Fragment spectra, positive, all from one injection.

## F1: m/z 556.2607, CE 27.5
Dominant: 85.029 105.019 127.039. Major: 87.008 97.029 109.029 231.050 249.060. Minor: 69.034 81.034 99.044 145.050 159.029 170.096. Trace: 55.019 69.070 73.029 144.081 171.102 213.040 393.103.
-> Ion C23H42NO14+, likely [M+NH4]+ of C23H38O14; structure open. (p = 0.99).
Fragment ions: 55.019 C3H3O+; 69.034 C4H5O+; 69.070 C5H9+; 73.029 C3H5O2+; 81.034 C5H5O+; 85.029 C4H5O2+; 87.008 C3H3O3+; 97.029 C5H5O2+; 99.044 C5H7O2+; 105.019 C3H5O4+; 109.029 C6H5O2+; 127.039 C6H7O3+; 145.050 C6H9O4+; 159.029 C6H7O5+; 170.096 C12H12N+; 213.040 C9H9O6+; 231.050 C9H11O7+; 249.060 C9H13O8+

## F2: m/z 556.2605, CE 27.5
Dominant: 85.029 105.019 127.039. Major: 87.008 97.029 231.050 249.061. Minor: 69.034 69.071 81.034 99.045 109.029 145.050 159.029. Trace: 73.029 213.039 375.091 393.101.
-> Ion C23H42NO14+, likely [M+NH4]+ of C23H38O14; structure open. (p = 0.99).
Fragment ions: 69.034 C4H5O+; 69.071 C5H9+; 81.034 C5H5O+; 85.029 C4H5O2+; 87.008 C3H3O3+; 97.029 C5H5O2+; 99.045 C5H7O2+; 105.019 C3H5O4+; 109.029 C6H5O2+; 127.039 C6H7O3+; 145.050 C6H9O4+; 159.029 C6H7O5+; 213.039 C9H9O6+; 231.050 C9H11O7+; 249.061 C9H13O8+

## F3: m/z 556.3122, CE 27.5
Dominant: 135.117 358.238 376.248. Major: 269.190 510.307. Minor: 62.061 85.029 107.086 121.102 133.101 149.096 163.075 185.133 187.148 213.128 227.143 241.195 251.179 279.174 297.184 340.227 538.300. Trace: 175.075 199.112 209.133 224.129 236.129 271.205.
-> Ion C28H46NO10+, likely [M+H]+ of C28H45NO10; structure open. (p = 0.97).
Fragment ions: 62.061 C2H8NO+; 85.029 C4H5O2+; 107.086 C8H11+; 121.102 C9H13+; 133.101 C10H13+; 135.117 C10H15+; 149.096 C10H13O+; 163.075 C10H11O2+; 175.075 C11H11O2+; 185.133 C14H17+; 187.148 C14H19+; 199.112 C14H15O+; 209.133 C16H17+; 213.128 C15H17O+; 224.129 C12H18NO3+; 227.143 C16H19O+; 236.129 C13H18NO3+; 241.195 C18H25+; 251.179 C19H23+; 269.190 C19H25O+; 358.238 C22H32NO3+; 376.248 C22H34NO4+; 510.307 C27H44NO8+ (CH2O2 lost); 538.300 C28H44NO9+ (H2O lost)

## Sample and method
Organism listed for the study: Selaginella moellendorffii
Mass spectrometer: Q Exactive
Project: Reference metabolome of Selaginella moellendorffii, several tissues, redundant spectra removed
